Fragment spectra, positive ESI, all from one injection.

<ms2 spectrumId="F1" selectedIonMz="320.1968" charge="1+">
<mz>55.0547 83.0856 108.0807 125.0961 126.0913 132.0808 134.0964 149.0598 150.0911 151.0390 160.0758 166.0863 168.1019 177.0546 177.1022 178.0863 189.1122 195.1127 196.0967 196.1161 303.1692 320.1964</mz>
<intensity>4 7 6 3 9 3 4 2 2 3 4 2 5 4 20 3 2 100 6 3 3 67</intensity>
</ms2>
Level 4: C17H25N3O3 | [M+H]+. It comes off at 2.5 min.
Assigned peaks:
- m/z 320.1964 C17H26N3O3+ precursor
- m/z 196.0967 C10H14NO3+
- m/z 195.1127 C10H15N2O2+
- m/z 177.1022 C10H13N2O+
- m/z 177.0546 C10H9O3+
- m/z 168.1019 C9H14NO2+
- m/z 160.0758 C10H10NO+
- m/z 134.0964 C9H12N+
- m/z 126.0913 C7H12NO+
- m/z 108.0807 C7H10N+
- m/z 83.0856 C6H11+
- m/z 55.0547 C4H7+

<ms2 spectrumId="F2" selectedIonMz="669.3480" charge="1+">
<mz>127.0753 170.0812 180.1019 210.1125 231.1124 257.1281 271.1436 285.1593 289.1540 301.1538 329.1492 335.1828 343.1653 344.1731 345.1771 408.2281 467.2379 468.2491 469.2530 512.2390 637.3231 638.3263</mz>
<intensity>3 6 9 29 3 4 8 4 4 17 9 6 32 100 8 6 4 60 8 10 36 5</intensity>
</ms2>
Unassigned. It comes off at 3.0 min.

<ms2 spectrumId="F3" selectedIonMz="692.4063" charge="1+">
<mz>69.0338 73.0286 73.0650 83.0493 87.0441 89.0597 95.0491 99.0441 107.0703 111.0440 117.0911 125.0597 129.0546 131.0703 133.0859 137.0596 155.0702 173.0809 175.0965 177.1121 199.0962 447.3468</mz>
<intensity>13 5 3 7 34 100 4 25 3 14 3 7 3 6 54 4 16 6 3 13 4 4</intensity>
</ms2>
Ion C30H62NO16+, likely [M+NH4]+ of C30H58O16; structure open. It comes off at 2.5 min.
Assigned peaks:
- m/z 199.0962 C10H15O4+
- m/z 177.1121 C8H17O4+
- m/z 173.0809 C8H13O4+
- m/z 155.0702 C8H11O3+
- m/z 133.0859 C6H13O3+
- m/z 131.0703 C6H11O3+
- m/z 125.0597 C7H9O2+
- m/z 111.0440 C6H7O2+
- m/z 99.0441 C5H7O2+
- m/z 89.0597 C4H9O2+
- m/z 87.0441 C4H7O2+
- m/z 83.0493 C5H7O+
- m/z 73.0286 C3H5O2+
- m/z 69.0338 C4H5O+

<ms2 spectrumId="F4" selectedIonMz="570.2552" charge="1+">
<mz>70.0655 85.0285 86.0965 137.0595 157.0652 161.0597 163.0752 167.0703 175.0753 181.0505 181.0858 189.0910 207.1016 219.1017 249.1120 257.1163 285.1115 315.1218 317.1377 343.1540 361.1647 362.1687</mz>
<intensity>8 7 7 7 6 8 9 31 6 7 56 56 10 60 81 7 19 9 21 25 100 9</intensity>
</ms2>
Ion formula C27H40NO12+; adduct and structure open. It comes off at 2.5 min.
Assigned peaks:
- m/z 361.1647 C20H25O6+
- m/z 343.1540 C20H23O5+
- m/z 317.1377 C18H21O5+
- m/z 315.1218 C18H19O5+
- m/z 285.1115 C17H17O4+
- m/z 257.1163 C16H17O3+
- m/z 249.1120 C14H17O4+
- m/z 219.1017 C13H15O3+
- m/z 207.1016 C12H15O3+
- m/z 189.0910 C12H13O2+
- m/z 181.0858 C10H13O3+
- m/z 181.0505 C9H9O4+
- m/z 175.0753 C11H11O2+
- m/z 167.0703 C9H11O3+
- m/z 163.0752 C10H11O2+
- m/z 161.0597 C10H9O2+
- m/z 157.0652 C11H9O+
- m/z 137.0595 C8H9O2+
- m/z 85.0285 C4H5O2+

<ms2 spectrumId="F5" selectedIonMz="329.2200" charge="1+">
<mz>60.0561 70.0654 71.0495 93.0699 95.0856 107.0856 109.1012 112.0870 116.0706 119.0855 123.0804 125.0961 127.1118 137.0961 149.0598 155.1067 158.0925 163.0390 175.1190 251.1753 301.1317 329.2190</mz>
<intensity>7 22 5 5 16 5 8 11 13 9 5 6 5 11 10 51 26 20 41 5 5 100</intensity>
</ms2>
Ion C15H29N4O4+, likely [M+H]+ of C15H28N4O4; structure open. It comes off at 2.5 min.
Assigned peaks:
- m/z 329.2190 C15H29N4O4+ precursor
- m/z 251.1753 C14H23N2O2+ (loss of CH6N2O2)
- m/z 175.1190 C6H15N4O2+
- m/z 163.0390 C9H7O3+
- m/z 158.0925 C6H12N3O2+
- m/z 155.1067 C9H15O2+
- m/z 149.0598 C9H9O2+
- m/z 137.0961 C9H13O+
- m/z 127.1118 C8H15O+
- m/z 123.0804 C8H11O+
- m/z 119.0855 C9H11+
- m/z 116.0706 C5H10NO2+
- m/z 112.0870 C5H10N3+
- m/z 109.1012 C8H13+
- m/z 107.0856 C8H11+
- m/z 95.0856 C7H11+
- m/z 93.0699 C7H9+
- m/z 71.0495 C4H7O+
- m/z 70.0654 C4H8N+

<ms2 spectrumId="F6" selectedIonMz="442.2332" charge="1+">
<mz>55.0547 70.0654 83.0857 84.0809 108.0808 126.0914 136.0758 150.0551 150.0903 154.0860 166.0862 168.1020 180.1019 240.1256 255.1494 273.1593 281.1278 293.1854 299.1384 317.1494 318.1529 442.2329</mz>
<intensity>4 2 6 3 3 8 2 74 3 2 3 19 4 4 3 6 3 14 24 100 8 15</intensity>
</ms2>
Ion formula C24H32N3O5+; adduct and structure open. It comes off at 2.9 min.
Assigned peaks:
- m/z 442.2329 C24H32N3O5+ precursor
- m/z 317.1494 C17H21N2O4+
- m/z 299.1384 C17H19N2O3+
- m/z 293.1854 C16H25N2O3+
- m/z 273.1593 C16H21N2O2+
- m/z 180.1019 C10H14NO2+
- m/z 168.1020 C9H14NO2+
- m/z 150.0551 C8H8NO2+
- m/z 126.0914 C7H12NO+
- m/z 83.0857 C6H11+

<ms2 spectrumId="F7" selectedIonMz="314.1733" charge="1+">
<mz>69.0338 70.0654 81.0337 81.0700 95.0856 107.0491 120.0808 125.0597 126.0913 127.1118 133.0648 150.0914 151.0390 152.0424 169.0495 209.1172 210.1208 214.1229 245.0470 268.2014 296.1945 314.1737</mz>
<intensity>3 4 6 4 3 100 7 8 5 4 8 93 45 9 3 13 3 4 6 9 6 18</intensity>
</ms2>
Ion formula C19H24NO3+; adduct and structure open. It comes off at 2.5 min.
Assigned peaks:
- m/z 314.1737 C19H24NO3+ precursor
- m/z 214.1229 C14H16NO+
- m/z 209.1172 C12H17O3+
- m/z 151.0390 C8H7O3+
- m/z 150.0914 C9H12NO+
- m/z 133.0648 C9H9O+
- m/z 127.1118 C8H15O+
- m/z 126.0913 C7H12NO+
- m/z 125.0597 C7H9O2+
- m/z 120.0808 C8H10N+
- m/z 107.0491 C7H7O+
- m/z 81.0337 C5H5O+
- m/z 70.0654 C4H8N+

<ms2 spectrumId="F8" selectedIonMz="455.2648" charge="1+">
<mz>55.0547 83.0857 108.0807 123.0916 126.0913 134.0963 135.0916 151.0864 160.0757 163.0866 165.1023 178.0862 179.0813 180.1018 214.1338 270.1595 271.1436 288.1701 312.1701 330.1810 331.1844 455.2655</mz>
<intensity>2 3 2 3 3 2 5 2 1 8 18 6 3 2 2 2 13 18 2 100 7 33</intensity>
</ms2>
Ion formula C25H35N4O4+; adduct and structure open. It comes off at 3.1 min.
Assigned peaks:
- m/z 455.2655 C25H35N4O4+ precursor
- m/z 330.1810 C18H24N3O3+
- m/z 288.1701 C16H22N3O2+
- m/z 271.1436 C16H19N2O2+
- m/z 178.0862 C10H12NO2+
- m/z 165.1023 C9H13N2O+
- m/z 163.0866 C9H11N2O+
- m/z 135.0916 C8H11N2+

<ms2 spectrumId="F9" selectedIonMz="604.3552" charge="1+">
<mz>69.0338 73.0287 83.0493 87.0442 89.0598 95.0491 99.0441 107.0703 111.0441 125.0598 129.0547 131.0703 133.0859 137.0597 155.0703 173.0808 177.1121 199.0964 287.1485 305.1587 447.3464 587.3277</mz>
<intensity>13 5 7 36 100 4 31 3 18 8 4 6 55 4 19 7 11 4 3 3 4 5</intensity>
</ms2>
Ion C26H54NO14+, likely [M+NH4]+ of C26H50O14; structure open. It comes off at 2.4 min.
Assigned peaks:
- m/z 587.3277 C26H51O14+ (loss of NH3)
- m/z 177.1121 C8H17O4+
- m/z 173.0808 C8H13O4+
- m/z 155.0703 C8H11O3+
- m/z 137.0597 C8H9O2+
- m/z 133.0859 C6H13O3+
- m/z 131.0703 C6H11O3+
- m/z 129.0547 C6H9O3+
- m/z 125.0598 C7H9O2+
- m/z 111.0441 C6H7O2+
- m/z 99.0441 C5H7O2+
- m/z 89.0598 C4H9O2+
- m/z 87.0442 C4H7O2+
- m/z 83.0493 C5H7O+
- m/z 73.0287 C3H5O2+
- m/z 69.0338 C4H5O+

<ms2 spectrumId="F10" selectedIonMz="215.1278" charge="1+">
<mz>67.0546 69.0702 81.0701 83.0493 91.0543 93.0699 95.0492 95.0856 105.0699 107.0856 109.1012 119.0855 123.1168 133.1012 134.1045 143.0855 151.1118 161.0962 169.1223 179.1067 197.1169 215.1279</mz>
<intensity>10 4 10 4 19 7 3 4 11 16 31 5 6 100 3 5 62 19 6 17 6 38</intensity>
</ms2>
Formula C11H18O4, ion [M+H]+. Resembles 2-Undecenedioic acid (O=C(O)C=CCCCCCCCC(=O)O) but not peak for peak; possibly an isomer. Shorthand FA 11:2;O2. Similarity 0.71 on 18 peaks. It comes off at 2.7 min.
Assigned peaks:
- m/z 215.1279 C11H19O4+ precursor
- m/z 151.1118 C10H15O+ (loss of CH2O2 + H2O)
- m/z 133.1012 C10H13+ (loss of CH6O4)
- m/z 123.1168 C9H15+ (loss of C2H4O4)
- m/z 109.1012 C8H13+
- m/z 107.0856 C8H11+
- m/z 105.0699 C8H9+
- m/z 95.0492 C6H7O+
- m/z 93.0699 C7H9+
- m/z 91.0543 C7H7+
- m/z 83.0493 C5H7O+
- m/z 81.0701 C6H9+

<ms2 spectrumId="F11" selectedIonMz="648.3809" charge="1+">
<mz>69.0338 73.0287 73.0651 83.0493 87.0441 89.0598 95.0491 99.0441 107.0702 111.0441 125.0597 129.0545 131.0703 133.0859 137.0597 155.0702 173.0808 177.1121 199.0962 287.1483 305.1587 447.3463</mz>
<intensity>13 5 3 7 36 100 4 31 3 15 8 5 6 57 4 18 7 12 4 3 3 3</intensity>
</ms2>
Ion C28H58NO15+, likely [M+NH4]+ of C28H54O15; structure open. It comes off at 2.4 min.
Candidates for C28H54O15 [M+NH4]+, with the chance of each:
- OCCOCCOCCOCCOCCOCCOC1COC2C(OCCOCCOCCOCCOCCO)COC12 (in silico) 14%
- something else 86%
Assigned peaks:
- m/z 177.1121 C8H17O4+
- m/z 173.0808 C8H13O4+
- m/z 155.0702 C8H11O3+
- m/z 137.0597 C8H9O2+
- m/z 133.0859 C6H13O3+
- m/z 131.0703 C6H11O3+
- m/z 129.0545 C6H9O3+
- m/z 125.0597 C7H9O2+
- m/z 111.0441 C6H7O2+
- m/z 99.0441 C5H7O2+
- m/z 89.0598 C4H9O2+
- m/z 87.0441 C4H7O2+
- m/z 83.0493 C5H7O+
- m/z 73.0287 C3H5O2+
- m/z 69.0338 C4H5O+

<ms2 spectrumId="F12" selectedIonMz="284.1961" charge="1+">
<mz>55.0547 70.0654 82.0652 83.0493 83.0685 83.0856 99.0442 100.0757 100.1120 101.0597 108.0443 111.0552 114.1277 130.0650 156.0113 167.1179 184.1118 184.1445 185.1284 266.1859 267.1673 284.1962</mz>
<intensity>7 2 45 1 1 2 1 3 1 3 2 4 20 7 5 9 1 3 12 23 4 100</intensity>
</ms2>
Tentative composition C14H26N3O3+. It comes off at 2.5 min.
Assigned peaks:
- m/z 284.1962 C14H26N3O3+ precursor
- m/z 266.1859 C14H24N3O2+ (loss of H2O)
- m/z 185.1284 C9H17N2O2+ (loss of C5H9NO)
- m/z 184.1445 C9H18N3O+
- m/z 167.1179 C9H15N2O+
- m/z 130.0650 C9H8N+
- m/z 114.1277 C7H16N+
- m/z 111.0552 C5H7N2O+
- m/z 108.0443 C6H6NO+
- m/z 101.0597 C5H9O2+
- m/z 100.0757 C5H10NO+
- m/z 83.0856 C6H11+
- m/z 82.0652 C5H8N+
- m/z 70.0654 C4H8N+
- m/z 55.0547 C4H7+

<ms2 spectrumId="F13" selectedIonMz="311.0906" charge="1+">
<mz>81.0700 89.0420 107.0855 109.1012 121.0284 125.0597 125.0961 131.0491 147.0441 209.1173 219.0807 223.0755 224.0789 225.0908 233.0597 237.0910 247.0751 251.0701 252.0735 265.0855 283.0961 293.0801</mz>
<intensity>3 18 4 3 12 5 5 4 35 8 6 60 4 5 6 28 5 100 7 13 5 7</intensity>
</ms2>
Ion C18H15O5+, likely [M+H]+ of C18H14O5; structure open. It comes off at 2.8 min.
Assigned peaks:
- m/z 293.0801 C18H13O4+ (loss of H2O)
- m/z 283.0961 C17H15O4+ (loss of CO)
- m/z 265.0855 C17H13O3+ (loss of CH2O2)
- m/z 251.0701 C16H11O3+ (loss of C2H4O2)
- m/z 247.0751 C17H11O2+ (loss of CH2O2 + H2O)
- m/z 237.0910 C16H13O2+ (loss of C2H2O3)
- m/z 233.0597 C16H9O2+ (loss of C2H6O3)
- m/z 225.0908 C15H13O2+ (loss of C3H2O3)
- m/z 223.0755 C15H11O2+ (loss of C3H4O3)
- m/z 219.0807 C16H11O+ (loss of C2H4O4)
- m/z 147.0441 C9H7O2+
- m/z 131.0491 C9H7O+
- m/z 125.0597 C7H9O2+
- m/z 121.0284 C7H5O2+

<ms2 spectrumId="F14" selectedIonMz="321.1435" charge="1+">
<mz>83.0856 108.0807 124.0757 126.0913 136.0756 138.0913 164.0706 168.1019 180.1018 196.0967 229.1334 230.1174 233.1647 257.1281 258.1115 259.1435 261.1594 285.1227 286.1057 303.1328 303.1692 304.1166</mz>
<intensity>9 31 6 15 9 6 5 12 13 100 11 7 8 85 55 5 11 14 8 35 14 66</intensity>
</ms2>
Tentative composition C16H21N2O5+. It comes off at 2.8 min.
Assigned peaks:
- m/z 304.1166 C16H18NO5+ (loss of NH3)
- m/z 303.1328 C16H19N2O4+ (loss of H2O)
- m/z 286.1057 C16H16NO4+ (loss of H2O + NH3)
- m/z 285.1227 C16H17N2O3+ (loss of 2 H2O)
- m/z 259.1435 C15H19N2O2+ (loss of CH2O3)
- m/z 258.1115 C15H16NO3+ (loss of CH5NO2)
- m/z 257.1281 C15H17N2O2+ (loss of CH2O2 + H2O)
- m/z 233.1647 C14H21N2O+ (loss of C2O4)
- m/z 230.1174 C14H16NO2+ (loss of C2H5NO3)
- m/z 229.1334 C14H17N2O+ (loss of C2H4O4)
- m/z 196.0967 C10H14NO3+
- m/z 180.1018 C10H14NO2+
- m/z 168.1019 C9H14NO2+
- m/z 164.0706 C9H10NO2+
- m/z 138.0913 C8H12NO+
- m/z 136.0756 C8H10NO+
- m/z 126.0913 C7H12NO+
- m/z 124.0757 C7H10NO+
- m/z 108.0807 C7H10N+
- m/z 83.0856 C6H11+

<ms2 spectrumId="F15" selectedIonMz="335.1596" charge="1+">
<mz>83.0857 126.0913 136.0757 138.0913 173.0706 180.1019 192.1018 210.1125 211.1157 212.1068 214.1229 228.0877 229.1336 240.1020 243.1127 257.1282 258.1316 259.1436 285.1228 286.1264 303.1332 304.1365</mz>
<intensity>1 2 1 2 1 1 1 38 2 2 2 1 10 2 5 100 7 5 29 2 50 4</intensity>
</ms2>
Ion C17H23N2O5+, likely [M+H]+ of C17H22N2O5; structure open. It comes off at 3.0 min.
Assigned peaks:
- m/z 303.1332 C16H19N2O4+ (loss of CH4O)
- m/z 285.1228 C16H17N2O3+ (loss of CH6O2)
- m/z 259.1436 C15H19N2O2+ (loss of C2H4O3)
- m/z 257.1282 C15H17N2O2+ (loss of C2H6O3)
- m/z 243.1127 C14H15N2O2+ (loss of C3H8O3)
- m/z 229.1336 C14H17N2O+
- m/z 210.1125 C11H16NO3+

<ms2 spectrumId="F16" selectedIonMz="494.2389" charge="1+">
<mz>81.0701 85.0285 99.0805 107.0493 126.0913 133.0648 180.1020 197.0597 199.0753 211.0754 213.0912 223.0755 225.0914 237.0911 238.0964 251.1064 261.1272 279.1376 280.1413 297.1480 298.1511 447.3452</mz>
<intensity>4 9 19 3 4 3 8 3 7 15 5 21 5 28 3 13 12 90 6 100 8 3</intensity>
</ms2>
Ion C25H36NO9+, likely [M+NH4]+ of C25H32O9; structure open. It comes off at 2.9 min.
Assigned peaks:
- m/z 297.1480 C19H21O3+
- m/z 261.1272 C19H17O+
- m/z 251.1064 C17H15O2+
- m/z 237.0911 C16H13O2+
- m/z 225.0914 C15H13O2+
- m/z 223.0755 C15H11O2+
- m/z 213.0912 C14H13O2+
- m/z 211.0754 C14H11O2+
- m/z 199.0753 C13H11O2+
- m/z 180.1020 C10H14NO2+
- m/z 99.0805 C6H11O+
- m/z 85.0285 C4H5O2+

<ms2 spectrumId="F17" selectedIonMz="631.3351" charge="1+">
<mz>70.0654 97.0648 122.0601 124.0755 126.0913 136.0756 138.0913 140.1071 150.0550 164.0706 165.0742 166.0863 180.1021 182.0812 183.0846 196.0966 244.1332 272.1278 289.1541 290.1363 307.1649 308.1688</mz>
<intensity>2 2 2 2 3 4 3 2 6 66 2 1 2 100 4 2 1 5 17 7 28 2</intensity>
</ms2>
Unknown. It comes off at 2.6 min.

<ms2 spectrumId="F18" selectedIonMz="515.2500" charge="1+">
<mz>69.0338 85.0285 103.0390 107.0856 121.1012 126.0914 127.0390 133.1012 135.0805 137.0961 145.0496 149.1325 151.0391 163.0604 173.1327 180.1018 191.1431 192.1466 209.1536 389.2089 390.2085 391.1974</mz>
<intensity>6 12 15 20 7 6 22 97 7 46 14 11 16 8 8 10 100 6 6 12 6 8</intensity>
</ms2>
Ion C25H39O11+, likely [M+H]+ of C25H38O11; structure open. It comes off at 2.9 min.
Candidates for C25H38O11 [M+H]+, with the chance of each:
- CC1=CC(=O)CC(C)(C)C1C=CC(C)OC1OC(CO)C(O)C(OC(=O)CC(C)(O)CC(=O)O)C1O (in silico) 8%
- CC1=CC(=O)CC(C)(C)C1C=CC(C)OC1OC(COC(=O)CC(C)(O)CC(=O)O)C(O)C(O)C1O (in silico) 7%
- something else 85%
Assigned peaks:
- m/z 391.1974 C18H31O9+
- m/z 209.1536 C13H21O2+
- m/z 191.1431 C13H19O+
- m/z 173.1327 C13H17+
- m/z 163.0604 C6H11O5+
- m/z 151.0391 C8H7O3+
- m/z 149.1325 C11H17+
- m/z 145.0496 C6H9O4+
- m/z 137.0961 C9H13O+
- m/z 135.0805 C9H11O+
- m/z 133.1012 C10H13+
- m/z 127.0390 C6H7O3+
- m/z 107.0856 C8H11+
- m/z 103.0390 C4H7O3+
- m/z 85.0285 C4H5O2+
- m/z 69.0338 C4H5O+

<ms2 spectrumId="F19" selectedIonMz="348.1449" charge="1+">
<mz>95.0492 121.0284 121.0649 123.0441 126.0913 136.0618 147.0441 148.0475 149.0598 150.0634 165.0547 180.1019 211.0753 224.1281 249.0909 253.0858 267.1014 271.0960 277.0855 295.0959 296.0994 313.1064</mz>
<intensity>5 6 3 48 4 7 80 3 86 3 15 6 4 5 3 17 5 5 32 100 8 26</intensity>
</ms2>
Ion C18H22NO6+, likely [M+NH4]+ of C18H18O6; structure open. It comes off at 2.7 min.
Candidates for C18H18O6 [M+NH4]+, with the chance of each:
- O=C(O)CC(c1cccc(O)c1)C(CC(=O)O)c1cccc(O)c1 (in silico) 12%
- O=C(O)CCc1ccc(Oc2cc(CCC(=O)O)ccc2O)cc1 4%
- something else 84%
Assigned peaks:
- m/z 313.1064 C18H17O5+ (loss of H2O + NH3)
- m/z 295.0959 C18H15O4+ (loss of 2 H2O + NH3)
- m/z 277.0855 C18H13O3+ (loss of H9NO3)
- m/z 271.0960 C16H15O4+ (loss of C2H7NO2)
- m/z 267.1014 C17H15O3+ (loss of CH7NO3)
- m/z 253.0858 C16H13O3+ (loss of C2H9NO3)
- m/z 224.1281 C12H18NO3+
- m/z 180.1019 C10H14NO2+
- m/z 165.0547 C9H9O3+
- m/z 149.0598 C9H9O2+
- m/z 147.0441 C9H7O2+
- m/z 123.0441 C7H7O2+
- m/z 121.0284 C7H5O2+
- m/z 95.0492 C6H7O+

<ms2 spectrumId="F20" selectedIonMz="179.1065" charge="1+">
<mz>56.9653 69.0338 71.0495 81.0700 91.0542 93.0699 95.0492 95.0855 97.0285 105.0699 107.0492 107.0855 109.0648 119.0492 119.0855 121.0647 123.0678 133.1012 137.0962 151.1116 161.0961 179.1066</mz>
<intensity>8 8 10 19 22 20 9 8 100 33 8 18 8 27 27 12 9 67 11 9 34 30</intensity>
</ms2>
Ion formula C11H15O2+; adduct and structure open. It comes off at 2.4 min.
Assigned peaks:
- m/z 179.1066 C11H15O2+ precursor
- m/z 161.0961 C11H13O+ (loss of H2O)
- m/z 151.1116 C10H15O+ (loss of CO)
- m/z 137.0962 C9H13O+ (loss of C2H2O)
- m/z 133.1012 C10H13+ (loss of CH2O2)
- m/z 121.0647 C8H9O+ (loss of C3H6O)
- m/z 119.0855 C9H11+ (loss of C2H4O2)
- m/z 119.0492 C8H7O+ (loss of C3H8O)
- m/z 109.0648 C7H9O+ (loss of C4H6O)
- m/z 107.0855 C8H11+ (loss of C3H4O2)
- m/z 107.0492 C7H7O+ (loss of C4H8O)
- m/z 105.0699 C8H9+ (loss of C3H6O2)
- m/z 97.0285 C5H5O2+ (loss of C6H10)
- m/z 95.0855 C7H11+ (loss of C4H4O2)
- m/z 95.0492 C6H7O+ (loss of C5H8O)
- m/z 93.0699 C7H9+ (loss of C4H6O2)
- m/z 91.0542 C7H7+ (loss of C4H8O2)
- m/z 81.0700 C6H9+ (loss of C5H6O2)
- m/z 71.0495 C4H7O+
- m/z 69.0338 C4H5O+

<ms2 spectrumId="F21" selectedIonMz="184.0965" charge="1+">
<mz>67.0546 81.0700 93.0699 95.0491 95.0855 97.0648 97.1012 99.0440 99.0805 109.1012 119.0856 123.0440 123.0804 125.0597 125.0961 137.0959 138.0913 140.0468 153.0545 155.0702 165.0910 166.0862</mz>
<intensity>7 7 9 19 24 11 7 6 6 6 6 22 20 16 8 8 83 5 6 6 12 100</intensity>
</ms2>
Ion formula C9H14NO3+; adduct and structure open. It comes off at 2.8 min.
Assigned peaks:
- m/z 166.0862 C9H12NO2+ (loss of H2O)
- m/z 155.0702 C8H11O3+ (loss of CH3N)
- m/z 153.0545 C8H9O3+ (loss of CH5N)
- m/z 138.0913 C8H12NO+ (loss of CH2O2)
- m/z 125.0597 C7H9O2+ (loss of C2H5NO)
- m/z 123.0804 C8H11O+ (loss of CH3NO2)
- m/z 123.0440 C7H7O2+ (loss of C2H7NO)
- m/z 109.1012 C8H13+ (loss of CHNO3)
- m/z 99.0805 C6H11O+ (loss of C3H3NO2)
- m/z 99.0440 C5H7O2+ (loss of C4H7NO)
- m/z 97.1012 C7H13+ (loss of C2HNO3)
- m/z 97.0648 C6H9O+ (loss of C3H5NO2)
- m/z 95.0855 C7H11+ (loss of C2H3NO3)
- m/z 95.0491 C6H7O+ (loss of C3H7NO2)
- m/z 93.0699 C7H9+ (loss of C2H5NO3)
- m/z 81.0700 C6H9+
- m/z 67.0546 C5H7+

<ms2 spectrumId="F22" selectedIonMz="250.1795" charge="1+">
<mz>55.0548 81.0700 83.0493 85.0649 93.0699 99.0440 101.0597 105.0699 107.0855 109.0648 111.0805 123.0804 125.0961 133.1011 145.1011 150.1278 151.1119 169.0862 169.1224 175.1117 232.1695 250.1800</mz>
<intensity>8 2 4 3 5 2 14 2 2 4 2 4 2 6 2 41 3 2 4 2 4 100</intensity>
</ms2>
Ion formula C15H24NO2+; adduct and structure open. It comes off at 2.6 min.
Assigned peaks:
- m/z 250.1800 C15H24NO2+ precursor
- m/z 232.1695 C15H22NO+ (loss of H2O)
- m/z 175.1117 C12H15O+ (loss of C3H9NO)
- m/z 169.1224 C10H17O2+ (loss of C5H7N)
- m/z 151.1119 C10H15O+ (loss of C5H9NO)
- m/z 150.1278 C10H16N+
- m/z 145.1011 C11H13+
- m/z 133.1011 C10H13+
- m/z 123.0804 C8H11O+
- m/z 111.0805 C7H11O+
- m/z 109.0648 C7H9O+
- m/z 107.0855 C8H11+
- m/z 105.0699 C8H9+
- m/z 101.0597 C5H9O2+
- m/z 99.0440 C5H7O2+
- m/z 93.0699 C7H9+
- m/z 85.0649 C5H9O+
- m/z 83.0493 C5H7O+
- m/z 81.0700 C6H9+
- m/z 55.0548 C4H7+

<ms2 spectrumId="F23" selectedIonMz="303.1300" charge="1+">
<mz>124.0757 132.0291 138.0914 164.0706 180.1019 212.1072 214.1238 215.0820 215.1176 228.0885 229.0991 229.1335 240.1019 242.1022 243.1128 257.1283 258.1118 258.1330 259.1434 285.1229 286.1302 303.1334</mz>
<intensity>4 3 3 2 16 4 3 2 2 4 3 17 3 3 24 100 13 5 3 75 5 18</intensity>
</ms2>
Unassigned. It comes off at 3.0 min.

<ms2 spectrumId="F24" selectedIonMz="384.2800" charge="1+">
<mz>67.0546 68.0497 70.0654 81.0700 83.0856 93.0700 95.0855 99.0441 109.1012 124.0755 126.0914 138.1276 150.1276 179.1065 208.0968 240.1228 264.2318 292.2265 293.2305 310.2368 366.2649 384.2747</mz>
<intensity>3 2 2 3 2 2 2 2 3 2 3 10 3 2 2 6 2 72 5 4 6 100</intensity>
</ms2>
No confident match or formula. It comes off at 3.1 min.

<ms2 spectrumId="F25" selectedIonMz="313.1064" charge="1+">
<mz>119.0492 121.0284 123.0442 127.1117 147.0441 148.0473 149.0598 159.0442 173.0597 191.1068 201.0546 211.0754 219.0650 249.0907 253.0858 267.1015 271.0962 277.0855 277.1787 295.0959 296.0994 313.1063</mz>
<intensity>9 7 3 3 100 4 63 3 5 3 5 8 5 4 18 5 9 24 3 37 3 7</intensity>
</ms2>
Ion formula C18H17O5+; adduct and structure open. May be an in-source fragment of F19. It comes off at 2.7 min.
Assigned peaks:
- m/z 313.1063 C18H17O5+ precursor
- m/z 295.0959 C18H15O4+ (loss of H2O)
- m/z 277.0855 C18H13O3+ (loss of 2 H2O)
- m/z 271.0962 C16H15O4+ (loss of C2H2O)
- m/z 267.1015 C17H15O3+ (loss of CH2O2)
- m/z 253.0858 C16H13O3+ (loss of C2H4O2)
- m/z 249.0907 C17H13O2+ (loss of CH2O2 + H2O)
- m/z 219.0650 C12H11O4+ (loss of C6H6O)
- m/z 211.0754 C14H11O2+
- m/z 201.0546 C12H9O3+
- m/z 173.0597 C11H9O2+
- m/z 149.0598 C9H9O2+
- m/z 147.0441 C9H7O2+
- m/z 121.0284 C7H5O2+
- m/z 119.0492 C8H7O+

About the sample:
Species: Homo sapiens
Acquired on: Q Exactive
Sample: method: C18 positive ESI, Q Exactive; clinical group: healthy; extract: ethanol-water (9:1); material: feces
Title: Amerindians UrbanizationGradient
Keywords: feces, urine, skin, urban
